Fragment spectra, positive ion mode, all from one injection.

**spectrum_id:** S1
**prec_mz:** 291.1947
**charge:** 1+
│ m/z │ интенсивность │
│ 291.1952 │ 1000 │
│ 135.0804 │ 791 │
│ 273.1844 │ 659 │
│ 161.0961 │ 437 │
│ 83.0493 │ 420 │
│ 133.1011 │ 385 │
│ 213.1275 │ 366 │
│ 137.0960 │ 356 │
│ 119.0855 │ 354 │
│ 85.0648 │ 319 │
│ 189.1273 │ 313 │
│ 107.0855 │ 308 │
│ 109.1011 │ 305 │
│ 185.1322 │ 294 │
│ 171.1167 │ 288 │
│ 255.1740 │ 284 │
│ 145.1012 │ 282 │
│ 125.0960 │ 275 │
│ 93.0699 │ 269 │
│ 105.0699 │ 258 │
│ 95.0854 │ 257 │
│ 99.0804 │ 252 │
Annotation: Ion formula C18H27O3+; adduct and structure open. Estimated probability 1.00. Retention time: 583 s.
Annotated peaks: 83.0493: C5H7O+; 85.0648: C5H9O+; 93.0699: C7H9+; 95.0854: C7H11+; 99.0804: C6H11O+; 105.0699: C8H9+; 107.0855: C8H11+; 109.1011: C8H13+; 119.0855: C9H11+; 125.0960: C8H13O+; 133.1011: C10H13+; 135.0804: C9H11O+; 137.0960: C9H13O+; 145.1012: C11H13+; 161.0961: C11H13O+; 171.1167: C13H15+; 185.1322: C14H17+; 189.1273: C13H17O+; 213.1275: C15H17O+ (C3H10O2 lost); 255.1740: C18H23O+ (2 H2O lost); 273.1844: C18H25O2+ (H2O lost); 291.1952: C18H27O3+ (precursor)

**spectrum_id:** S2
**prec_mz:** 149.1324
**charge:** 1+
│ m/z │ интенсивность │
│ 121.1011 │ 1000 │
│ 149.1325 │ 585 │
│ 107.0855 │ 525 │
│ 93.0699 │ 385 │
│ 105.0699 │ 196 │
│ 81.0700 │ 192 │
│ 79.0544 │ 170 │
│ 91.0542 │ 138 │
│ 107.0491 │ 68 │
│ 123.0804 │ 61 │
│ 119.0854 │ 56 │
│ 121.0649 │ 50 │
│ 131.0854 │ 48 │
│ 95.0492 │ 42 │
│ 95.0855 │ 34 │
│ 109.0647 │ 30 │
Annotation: Ion formula C11H17+; adduct and structure open. Estimated probability 1.00. Retention time: 583 s.
Annotated peaks: 79.0544: C6H7+ (C5H10 lost); 81.0700: C6H9+ (C5H8 lost); 91.0542: C7H7+ (C4H10 lost); 93.0699: C7H9+ (C4H8 lost); 105.0699: C8H9+ (C3H8 lost); 107.0855: C8H11+ (C3H6 lost); 119.0854: C9H11+ (C2H6 lost); 121.1011: C9H13+ (C2H4 lost); 149.1325: C11H17+ (precursor)

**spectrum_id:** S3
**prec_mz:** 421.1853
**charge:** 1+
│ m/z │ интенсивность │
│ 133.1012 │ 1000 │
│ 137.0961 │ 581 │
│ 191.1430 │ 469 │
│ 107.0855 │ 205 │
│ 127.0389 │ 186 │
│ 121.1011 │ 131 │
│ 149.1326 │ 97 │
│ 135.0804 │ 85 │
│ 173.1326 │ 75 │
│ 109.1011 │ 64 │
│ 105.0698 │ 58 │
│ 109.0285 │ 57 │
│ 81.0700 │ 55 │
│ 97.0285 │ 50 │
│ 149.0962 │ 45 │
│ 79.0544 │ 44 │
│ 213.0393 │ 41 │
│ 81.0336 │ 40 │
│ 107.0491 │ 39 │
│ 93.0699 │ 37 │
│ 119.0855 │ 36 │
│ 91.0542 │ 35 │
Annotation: Ion formula C22H29O8+; adduct and structure open. Estimated probability 0.93. Retention time: 583 s.
Annotated peaks: 79.0544: C6H7+; 81.0336: C5H5O+; 81.0700: C6H9+; 97.0285: C5H5O2+; 105.0698: C8H9+; 107.0855: C8H11+; 109.0285: C6H5O2+; 109.1011: C8H13+; 121.1011: C9H13+; 127.0389: C6H7O3+; 133.1012: C10H13+; 135.0804: C9H11O+; 137.0961: C9H13O+; 149.0962: C10H13O+; 149.1326: C11H17+; 173.1326: C13H17+; 191.1430: C13H19O+; 213.0393: C9H9O6+

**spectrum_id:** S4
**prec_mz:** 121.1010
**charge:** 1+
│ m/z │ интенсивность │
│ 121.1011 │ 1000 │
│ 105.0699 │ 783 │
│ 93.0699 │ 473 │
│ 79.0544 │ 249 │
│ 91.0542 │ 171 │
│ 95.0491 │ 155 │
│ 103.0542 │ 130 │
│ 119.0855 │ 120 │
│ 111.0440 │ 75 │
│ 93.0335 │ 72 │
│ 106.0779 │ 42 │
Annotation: Ion formula C9H13+; adduct and structure open. Estimated probability 1.00. Retention time: 583 s.
Annotated peaks: 79.0544: C6H7+ (C3H6 lost); 91.0542: C7H7+ (C2H6 lost); 93.0699: C7H9+ (C2H4 lost); 105.0699: C8H9+ (CH4 lost); 121.1011: C9H13+ (precursor)

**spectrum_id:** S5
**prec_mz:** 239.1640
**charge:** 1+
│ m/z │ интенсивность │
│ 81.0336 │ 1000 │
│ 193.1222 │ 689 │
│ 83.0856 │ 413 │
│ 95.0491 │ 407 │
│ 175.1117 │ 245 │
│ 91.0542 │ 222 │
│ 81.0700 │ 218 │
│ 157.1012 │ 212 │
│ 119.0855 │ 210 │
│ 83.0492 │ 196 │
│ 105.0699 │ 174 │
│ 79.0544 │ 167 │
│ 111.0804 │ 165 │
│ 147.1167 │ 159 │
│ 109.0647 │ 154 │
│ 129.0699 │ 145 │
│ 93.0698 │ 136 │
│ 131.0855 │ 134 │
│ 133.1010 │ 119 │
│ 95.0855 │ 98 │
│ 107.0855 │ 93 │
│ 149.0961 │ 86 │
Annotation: Likely formula C14H22O3 ([M+H]+, ion C14H23O3+). Estimated probability 0.99. Retention time: 584 s.
Annotated peaks: 79.0544: C6H7+; 81.0336: C5H5O+; 81.0700: C6H9+; 83.0492: C5H7O+; 83.0856: C6H11+; 91.0542: C7H7+; 93.0698: C7H9+; 95.0491: C6H7O+; 95.0855: C7H11+; 105.0699: C8H9+; 107.0855: C8H11+; 109.0647: C7H9O+; 111.0804: C7H11O+; 119.0855: C9H11+; 129.0699: C10H9+; 131.0855: C10H11+; 133.1010: C10H13+; 147.1167: C11H15+ (C3H8O3 lost); 149.0961: C10H13O+ (C4H10O2 lost); 157.1012: C12H13+ (C2H10O3 lost); 175.1117: C12H15O+ (C2H8O2 lost); 193.1222: C12H17O2+ (C2H6O lost)
Structure candidates for C14H22O3 [M+H]+, most likely first: CCOC(=O)CCCCCCCc1ccco1 (in silico) 0.13; ethyl 7-(2-oxocyclopent-3-en-1-yl)heptanoate, CCOC(=O)CCCCCCC1CC=CC1=O 0.03; not listed 0.84

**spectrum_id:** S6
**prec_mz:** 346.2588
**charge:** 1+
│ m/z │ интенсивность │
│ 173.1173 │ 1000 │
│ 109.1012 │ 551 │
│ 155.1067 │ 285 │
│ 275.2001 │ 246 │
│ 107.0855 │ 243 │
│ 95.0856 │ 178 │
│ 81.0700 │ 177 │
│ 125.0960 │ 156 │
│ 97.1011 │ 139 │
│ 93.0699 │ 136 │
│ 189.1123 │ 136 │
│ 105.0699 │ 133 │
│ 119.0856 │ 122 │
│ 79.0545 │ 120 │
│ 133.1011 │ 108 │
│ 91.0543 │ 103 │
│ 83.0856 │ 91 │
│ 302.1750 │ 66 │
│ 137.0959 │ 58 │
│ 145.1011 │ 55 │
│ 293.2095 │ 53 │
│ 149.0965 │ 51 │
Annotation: Ion formula C18H36NO5+; adduct and structure open. Class: Fatty Acyls. Estimated probability 1.00. Retention time: 582 s.
Annotated peaks: 79.0545: C6H7+; 81.0700: C6H9+; 83.0856: C6H11+; 91.0543: C7H7+; 93.0699: C7H9+; 95.0856: C7H11+; 97.1011: C7H13+; 105.0699: C8H9+; 107.0855: C8H11+; 109.1012: C8H13+; 119.0856: C9H11+; 125.0960: C8H13O+; 133.1011: C10H13+; 137.0959: C9H13O+; 145.1011: C11H13+; 149.0965: C10H13O+; 155.1067: C9H15O2+; 173.1173: C9H17O3+; 189.1123: C9H17O4+; 275.2001: C18H27O2+ (H9NO3 lost)

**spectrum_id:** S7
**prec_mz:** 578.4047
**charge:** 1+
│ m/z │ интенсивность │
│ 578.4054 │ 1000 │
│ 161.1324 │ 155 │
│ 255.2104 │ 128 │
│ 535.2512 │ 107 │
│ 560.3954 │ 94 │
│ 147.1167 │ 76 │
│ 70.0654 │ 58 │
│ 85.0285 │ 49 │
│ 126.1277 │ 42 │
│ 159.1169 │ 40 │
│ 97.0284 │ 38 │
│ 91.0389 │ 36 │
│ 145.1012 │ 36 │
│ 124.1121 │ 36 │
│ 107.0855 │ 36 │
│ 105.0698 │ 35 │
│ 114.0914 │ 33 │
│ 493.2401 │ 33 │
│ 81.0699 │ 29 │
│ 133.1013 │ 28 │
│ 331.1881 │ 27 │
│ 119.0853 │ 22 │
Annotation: Likely formula C33H55NO7 ([M+H]+, ion C33H56NO7+). Estimated probability 0.97. Retention time: 582 s.
Annotated peaks: 70.0654: C4H8N+; 81.0699: C6H9+; 85.0285: C4H5O2+; 91.0389: C3H7O3+; 97.0284: C5H5O2+; 105.0698: C8H9+; 107.0855: C8H11+; 114.0914: C6H12NO+; 119.0853: C9H11+; 124.1121: C8H14N+; 126.1277: C8H16N+; 133.1013: C10H13+; 145.1012: C11H13+; 147.1167: C11H15+; 159.1169: C12H15+; 161.1324: C12H17+; 255.2104: C19H27+; 560.3954: C33H54NO6+ (H2O lost); 578.4054: C33H56NO7+ (precursor)
Structure candidates for C33H55NO7 [M+H]+, most likely first: CC1CCC2(NC1)OC1CC3C4CCC5CC(OC6OC(CO)C(O)C(O)C6O)CCC5(C)C4CCC3(C)C1C2C 0.46; not listed 0.54

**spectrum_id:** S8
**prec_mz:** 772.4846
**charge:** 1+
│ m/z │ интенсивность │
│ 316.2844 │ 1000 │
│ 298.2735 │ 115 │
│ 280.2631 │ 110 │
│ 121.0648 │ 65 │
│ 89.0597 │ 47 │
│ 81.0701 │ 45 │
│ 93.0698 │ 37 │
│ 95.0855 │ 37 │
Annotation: No confident match or formula. Retention time: 583 s.

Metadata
Organism: Solanum lycopersicum
Instrument: Q Exactive
Study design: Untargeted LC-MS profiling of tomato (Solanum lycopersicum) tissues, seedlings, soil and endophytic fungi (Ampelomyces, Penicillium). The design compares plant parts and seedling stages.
Extract: methanol-water (1:1)
Material: Leaves
Method: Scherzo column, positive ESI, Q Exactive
Project: Tomato Endophyte Positive Mode
